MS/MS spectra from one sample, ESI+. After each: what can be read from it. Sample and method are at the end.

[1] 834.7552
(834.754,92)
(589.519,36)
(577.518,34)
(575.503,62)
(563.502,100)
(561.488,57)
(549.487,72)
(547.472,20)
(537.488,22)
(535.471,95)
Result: [M+NH4]+ of TG 49:2, C52H96O6 (rule-based lipid annotation). RT = 10.2 min.
Peaks:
  834.754 precursor
  589.519 C38H69O4+
  577.518 C37H69O4+
  575.503 C37H67O4+
  563.502 C36H67O4+
  561.488 C36H65O4+
  549.487 C35H65O4+
  547.472 C35H63O4+
  537.488 C34H65O4+
  535.471 C34H63O4+

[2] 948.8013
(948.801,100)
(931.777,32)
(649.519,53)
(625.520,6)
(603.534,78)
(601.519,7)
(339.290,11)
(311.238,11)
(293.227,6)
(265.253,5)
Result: [M+NH4]+ of TG 58:8, C61H102O6 (rule-based lipid annotation). RT = 10.3 min.
Peaks:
  948.801 precursor
  931.777 C61H103O6+ (loss of NH3)
  649.519 C43H69O4+
  625.520 C41H69O4+
  603.534 C39H71O4+
  601.519 C39H69O4+
  339.290 C21H39O3+
  311.238 C22H31O+
  293.227 C22H29+
  265.253 C18H33O+

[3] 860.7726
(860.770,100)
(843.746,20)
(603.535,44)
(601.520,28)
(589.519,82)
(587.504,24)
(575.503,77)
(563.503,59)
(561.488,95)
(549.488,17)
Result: triacylglycerol; TG 51:3; C54H98O6; [M+NH4]+. Sum composition; the individual chains are not resolved. RT = 10.3 min.
Peaks:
  860.770 precursor
  843.746 C54H99O6+ (loss of NH3)
  603.535 C39H71O4+
  601.520 C39H69O4+
  589.519 C38H69O4+
  587.504 C38H67O4+
  575.503 C37H67O4+
  563.503 C36H67O4+
  561.488 C36H65O4+
  549.488 C35H65O4+

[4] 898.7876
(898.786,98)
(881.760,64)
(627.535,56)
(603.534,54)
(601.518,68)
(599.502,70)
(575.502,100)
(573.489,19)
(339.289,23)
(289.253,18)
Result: triacylglycerol; TG 54:5; C57H100O6; [M+NH4]+. RT = 10.3 min.
Peaks:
  898.786 precursor
  881.760 C57H101O6+ (loss of NH3)
  627.535 C41H71O4+
  603.534 C39H71O4+
  601.518 C39H69O4+
  599.502 C39H67O4+
  575.502 C37H67O4+
  573.489 C37H65O4+
  339.289 C21H39O3+
  289.253 C20H33O+

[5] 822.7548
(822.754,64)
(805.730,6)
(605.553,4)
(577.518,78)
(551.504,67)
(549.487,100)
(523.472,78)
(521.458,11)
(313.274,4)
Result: Level 3: TG 48:1 | C51H96O6 | [M+NH4]+. RT = 10.3 min.
Peaks:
  822.754 precursor
  805.730 C51H97O6+ (loss of NH3)
  605.553 C39H73O4+
  577.518 C37H69O4+
  551.504 C35H67O4+
  549.487 C35H65O4+
  523.472 C33H63O4+
  521.458 C33H61O4+
  313.274 C19H37O3+

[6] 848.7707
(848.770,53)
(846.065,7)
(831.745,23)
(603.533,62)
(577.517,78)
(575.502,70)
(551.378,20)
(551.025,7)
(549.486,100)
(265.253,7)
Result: triacylglycerol; TG 50:2; C53H98O6; [M+NH4]+. RT = 10.3 min.
Peaks:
  848.770 precursor
  831.745 C53H99O6+ (loss of NH3)
  603.533 C39H71O4+
  577.517 C37H69O4+
  575.502 C37H67O4+
  549.486 C35H65O4+
  265.253 C18H33O+

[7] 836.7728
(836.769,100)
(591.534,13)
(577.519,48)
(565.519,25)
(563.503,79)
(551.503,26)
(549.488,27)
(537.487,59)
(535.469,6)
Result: triacylglycerol; TG 49:1; C52H98O6; [M+NH4]+. Sum composition; the individual chains are not resolved. RT = 10.5 min.
Peaks:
  836.769 precursor
  591.534 C38H71O4+
  577.519 C37H69O4+
  565.519 C36H69O4+
  563.503 C36H67O4+
  551.503 C35H67O4+
  549.488 C35H65O4+
  537.487 C34H65O4+
  535.469 C34H63O4+

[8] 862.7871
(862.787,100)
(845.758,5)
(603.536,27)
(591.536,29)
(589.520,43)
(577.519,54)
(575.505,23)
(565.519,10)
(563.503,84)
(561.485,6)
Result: Level 3: TG 51:2 | C54H100O6 | [M+NH4]+. RT = 10.5 min.
Peaks:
  862.787 precursor
  845.758 C54H101O6+ (loss of NH3)
  603.536 C39H71O4+
  591.536 C38H71O4+
  589.520 C38H69O4+
  577.519 C37H69O4+
  575.505 C37H67O4+
  565.519 C36H69O4+
  563.503 C36H67O4+
  561.485 C36H65O4+

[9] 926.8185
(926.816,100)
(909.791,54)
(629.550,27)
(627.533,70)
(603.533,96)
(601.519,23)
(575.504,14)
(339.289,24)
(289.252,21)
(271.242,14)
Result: Level 3: TG 56:5 | C59H104O6 | [M+NH4]+. RT = 10.5 min.
Peaks:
  926.816 precursor
  909.791 C59H105O6+ (loss of NH3)
  629.550 C41H73O4+
  627.533 C41H71O4+
  603.533 C39H71O4+
  601.519 C39H69O4+
  575.504 C37H67O4+
  339.289 C21H39O3+
  289.252 C20H33O+
  271.242 C20H31+

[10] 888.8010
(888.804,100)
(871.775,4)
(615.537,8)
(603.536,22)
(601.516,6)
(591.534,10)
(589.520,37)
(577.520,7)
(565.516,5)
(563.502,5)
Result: triacylglycerol; TG 53:3; C56H102O6; [M+NH4]+. RT = 10.5 min.
Peaks:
  888.804 precursor
  871.775 C56H103O6+ (loss of NH3)
  615.537 C40H71O4+
  603.536 C39H71O4+
  601.516 C39H69O4+
  591.534 C38H71O4+
  589.520 C38H69O4+
  577.520 C37H69O4+
  565.516 C36H69O4+
  563.502 C36H67O4+

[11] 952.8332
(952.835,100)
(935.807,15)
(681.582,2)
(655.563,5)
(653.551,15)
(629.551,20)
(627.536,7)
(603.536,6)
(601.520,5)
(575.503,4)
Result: triacylglycerol; TG 58:6; C61H106O6; [M+NH4]+. RT = 10.6 min.
Peaks:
  952.835 precursor
  935.807 C61H107O6+ (loss of NH3)
  681.582 C45H77O4+
  655.563 C43H75O4+
  653.551 C43H73O4+
  629.551 C41H73O4+
  627.536 C41H71O4+
  603.536 C39H71O4+
  601.520 C39H69O4+
  575.503 C37H67O4+

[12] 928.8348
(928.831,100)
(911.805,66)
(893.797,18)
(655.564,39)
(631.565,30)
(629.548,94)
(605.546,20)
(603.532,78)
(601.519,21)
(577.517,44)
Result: triacylglycerol; TG 56:4; C59H106O6; [M+NH4]+. RT = 10.7 min.
Peaks:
  928.831 precursor
  911.805 C59H107O6+ (loss of NH3)
  893.797 C59H105O5+ (loss of H2O + NH3)
  655.564 C43H75O4+
  631.565 C41H75O4+
  629.548 C41H73O4+
  603.532 C39H71O4+
  601.519 C39H69O4+
  577.517 C37H69O4+

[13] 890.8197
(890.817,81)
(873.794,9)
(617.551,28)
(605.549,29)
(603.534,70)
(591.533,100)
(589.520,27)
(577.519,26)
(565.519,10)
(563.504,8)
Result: triacylglycerol; TG 53:2; C56H104O6; [M+NH4]+. Sum composition; the individual chains are not resolved. RT = 10.7 min.
Peaks:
  890.817 precursor
  873.794 C56H105O6+ (loss of NH3)
  617.551 C40H73O4+
  605.549 C39H73O4+
  603.534 C39H71O4+
  591.533 C38H71O4+
  589.520 C38H69O4+
  577.519 C37H69O4+
  565.519 C36H69O4+
  563.504 C36H67O4+

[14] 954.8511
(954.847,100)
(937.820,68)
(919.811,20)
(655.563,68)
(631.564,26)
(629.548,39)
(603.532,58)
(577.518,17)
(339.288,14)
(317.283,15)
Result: triacylglycerol; TG 58:5; C61H108O6; [M+NH4]+. RT = 10.7 min.
Peaks:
  954.847 precursor
  937.820 C61H109O6+ (loss of NH3)
  919.811 C61H107O5+ (loss of H2O + NH3)
  655.563 C43H75O4+
  631.564 C41H75O4+
  629.548 C41H73O4+
  603.532 C39H71O4+
  577.518 C37H69O4+
  339.288 C21H39O3+
  317.283 C22H37O+

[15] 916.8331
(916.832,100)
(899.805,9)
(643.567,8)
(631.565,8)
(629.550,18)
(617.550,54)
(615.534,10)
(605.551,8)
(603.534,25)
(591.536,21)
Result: [M+NH4]+ of TG 55:3, C58H106O6 (rule-based lipid annotation). RT = 10.8 min.
Peaks:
  916.832 precursor
  899.805 C58H107O6+ (loss of NH3)
  643.567 C42H75O4+
  631.565 C41H75O4+
  629.550 C41H73O4+
  617.550 C40H73O4+
  615.534 C40H71O4+
  605.551 C39H73O4+
  603.534 C39H71O4+
  591.536 C38H71O4+

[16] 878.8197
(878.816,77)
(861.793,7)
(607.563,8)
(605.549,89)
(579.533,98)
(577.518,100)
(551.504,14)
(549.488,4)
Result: Level 3: TG 52:1 | C55H104O6 | [M+NH4]+. RT = 10.8 min.
Peaks:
  878.816 precursor
  861.793 C55H105O6+ (loss of NH3)
  607.563 C39H75O4+
  605.549 C39H73O4+
  579.533 C37H71O4+
  577.518 C37H69O4+
  551.504 C35H67O4+
  549.488 C35H65O4+

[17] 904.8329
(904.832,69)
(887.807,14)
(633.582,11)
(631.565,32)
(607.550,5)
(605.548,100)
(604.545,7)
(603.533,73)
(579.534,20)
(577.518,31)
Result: Level 3: TG 54:2 | C57H106O6 | [M+NH4]+. RT = 10.8 min.
Peaks:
  904.832 precursor
  887.807 C57H107O6+ (loss of NH3)
  633.582 C41H77O4+
  631.565 C41H75O4+
  605.548 C39H73O4+
  603.533 C39H71O4+
  579.534 C37H71O4+
  577.518 C37H69O4+

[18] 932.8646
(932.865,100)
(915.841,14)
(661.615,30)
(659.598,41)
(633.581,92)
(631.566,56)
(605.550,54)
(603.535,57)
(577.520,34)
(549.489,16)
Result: Level 3: TG 56:2 | C59H110O6 | [M+NH4]+. RT = 11.1 min.
Peaks:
  932.865 precursor
  915.841 C59H111O6+ (loss of NH3)
  661.615 C43H81O4+
  659.598 C43H79O4+
  633.581 C41H77O4+
  631.566 C41H75O4+
  605.550 C39H73O4+
  603.535 C39H71O4+
  577.520 C37H69O4+
  549.489 C35H65O4+

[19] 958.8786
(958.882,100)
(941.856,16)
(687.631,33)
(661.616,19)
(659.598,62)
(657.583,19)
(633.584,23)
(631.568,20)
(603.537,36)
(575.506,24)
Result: Lipid: TG 58:3 (C61H112O6, [M+NH4]+). Sum composition; the individual chains are not resolved. RT = 11.1 min.
Peaks:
  958.882 precursor
  941.856 C61H113O6+ (loss of NH3)
  687.631 C45H83O4+
  661.616 C43H81O4+
  659.598 C43H79O4+
  657.583 C43H77O4+
  633.584 C41H77O4+
  631.568 C41H75O4+
  603.537 C39H71O4+
  575.506 C37H67O4+

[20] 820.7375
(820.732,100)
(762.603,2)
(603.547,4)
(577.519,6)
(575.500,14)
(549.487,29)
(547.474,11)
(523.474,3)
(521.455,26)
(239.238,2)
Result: [M+NH4]+ of TG 48:2, C51H94O6 (rule-based lipid annotation). RT = 11.2 min.
Peaks:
  820.732 precursor
  577.519 C37H69O4+
  575.500 C37H67O4+
  549.487 C35H65O4+
  547.474 C35H63O4+
  523.474 C33H63O4+
  521.455 C33H61O4+
  239.238 C16H31O+

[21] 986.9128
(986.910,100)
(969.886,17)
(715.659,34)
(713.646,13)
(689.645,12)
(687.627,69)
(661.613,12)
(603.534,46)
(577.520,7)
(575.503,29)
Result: Level 3: TG 60:3 | C63H116O6 | [M+NH4]+. RT = 11.3 min.
Peaks:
  986.910 precursor
  969.886 C63H117O6+ (loss of NH3)
  715.659 C47H87O4+
  713.646 C47H85O4+
  689.645 C45H85O4+
  687.627 C45H83O4+
  661.613 C43H81O4+
  603.534 C39H71O4+
  577.520 C37H69O4+
  575.503 C37H67O4+

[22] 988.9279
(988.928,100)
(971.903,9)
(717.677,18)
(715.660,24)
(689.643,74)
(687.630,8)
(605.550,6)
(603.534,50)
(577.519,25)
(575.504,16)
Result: [M+NH4]+ of TG 60:2, C63H118O6 (rule-based lipid annotation). RT = 11.5 min.
Peaks:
  988.928 precursor
  971.903 C63H119O6+ (loss of NH3)
  717.677 C47H89O4+
  715.660 C47H87O4+
  689.643 C45H85O4+
  687.630 C45H83O4+
  605.550 C39H73O4+
  603.534 C39H71O4+
  577.519 C37H69O4+
  575.504 C37H67O4+

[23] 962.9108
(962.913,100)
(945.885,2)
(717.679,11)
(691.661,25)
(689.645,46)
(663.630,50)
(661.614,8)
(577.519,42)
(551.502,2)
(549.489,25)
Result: Lipid: TG 58:1 (C61H116O6, [M+NH4]+). RT = 11.6 min.
Peaks:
  962.913 precursor
  945.885 C61H117O6+ (loss of NH3)
  717.679 C47H89O4+
  691.661 C45H87O4+
  689.645 C45H85O4+
  663.630 C43H83O4+
  661.614 C43H81O4+
  577.519 C37H69O4+
  551.502 C35H67O4+
  549.489 C35H65O4+

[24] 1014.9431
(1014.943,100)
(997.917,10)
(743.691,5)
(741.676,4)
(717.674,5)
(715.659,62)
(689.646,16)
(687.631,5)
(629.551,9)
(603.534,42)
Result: [M+NH4]+ of TG 62:3, C65H120O6 (rule-based lipid annotation). RT = 11.6 min.
Peaks:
  1014.943 precursor
  997.917 C65H121O6+ (loss of NH3)
  743.691 C49H91O4+
  741.676 C49H89O4+
  717.674 C47H89O4+
  715.659 C47H87O4+
  689.646 C45H85O4+
  687.631 C45H83O4+
  629.551 C41H73O4+
  603.534 C39H71O4+

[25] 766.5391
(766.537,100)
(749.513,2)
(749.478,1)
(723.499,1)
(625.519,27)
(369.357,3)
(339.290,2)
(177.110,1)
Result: Fragments are those of a phosphatidylethanolamine. Mass fits PE 38:5, C43H76NO8P, as [M+H]+. RT = 11.6 min.
Peaks:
  766.537 precursor
  749.513 C43H74O8P+ (loss of NH3)
  723.499 C41H72O8P+ (loss of C2H5N)
  625.519 C41H69O4+
  339.290 C21H39O3+

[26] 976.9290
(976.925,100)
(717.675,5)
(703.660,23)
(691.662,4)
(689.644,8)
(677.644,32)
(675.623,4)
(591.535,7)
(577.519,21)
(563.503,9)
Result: Lipid: TG 59:1 (C62H118O6, [M+NH4]+). RT = 11.7 min.
Peaks:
  976.925 precursor
  717.675 C47H89O4+
  703.660 C46H87O4+
  691.662 C45H87O4+
  689.644 C45H85O4+
  677.644 C44H85O4+
  591.535 C38H71O4+
  577.519 C37H69O4+
  563.503 C36H67O4+

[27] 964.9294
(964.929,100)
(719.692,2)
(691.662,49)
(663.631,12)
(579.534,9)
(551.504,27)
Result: Lipid: TG 58:0 (C61H118O6, [M+NH4]+). RT = 11.8 min.
Peaks:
  964.929 precursor
  719.692 C47H91O4+
  691.662 C45H87O4+
  663.631 C43H83O4+
  579.534 C37H71O4+
  551.504 C35H67O4+

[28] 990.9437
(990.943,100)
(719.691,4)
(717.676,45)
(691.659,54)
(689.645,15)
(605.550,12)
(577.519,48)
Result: Lipid: TG 60:1 (C63H120O6, [M+NH4]+). RT = 11.8 min.
Peaks:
  990.943 precursor
  719.691 C47H91O4+
  717.676 C47H89O4+
  691.659 C45H87O4+
  689.645 C45H85O4+
  605.550 C39H73O4+
  577.519 C37H69O4+

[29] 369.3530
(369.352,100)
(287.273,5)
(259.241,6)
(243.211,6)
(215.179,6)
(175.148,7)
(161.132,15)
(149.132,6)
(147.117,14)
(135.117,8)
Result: Composition C27H45+; not identified further. Estimated probability 1.00. RT = 11.9 min.
Peaks:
  369.352 precursor
  287.273 C21H35+ (loss of C6H10)
  259.241 C19H31+
  243.211 C18H27+
  215.179 C16H23+
  175.148 C13H19+
  161.132 C12H17+
  149.132 C11H17+
  147.117 C11H15+
  135.117 C10H15+

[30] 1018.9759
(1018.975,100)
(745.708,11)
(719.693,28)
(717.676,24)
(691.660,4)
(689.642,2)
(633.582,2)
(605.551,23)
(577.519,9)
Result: Level 3: TG 62:1 | C65H124O6 | [M+NH4]+. RT = 12.2 min.
Peaks:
  1018.975 precursor
  745.708 C49H93O4+
  719.693 C47H91O4+
  717.676 C47H89O4+
  691.660 C45H87O4+
  689.642 C45H85O4+
  633.582 C41H77O4+
  605.551 C39H73O4+
  577.519 C37H69O4+

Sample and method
Species: Homo sapiens
Medium: delipidated serum DMEM
Time: 24 hours
Strain: HuH-7_Lok
Dose: 200 uM
Material: cells
Treatment: BSA-oleic acid
Genotype: empty vector
Method: positive mode QTOF
Project: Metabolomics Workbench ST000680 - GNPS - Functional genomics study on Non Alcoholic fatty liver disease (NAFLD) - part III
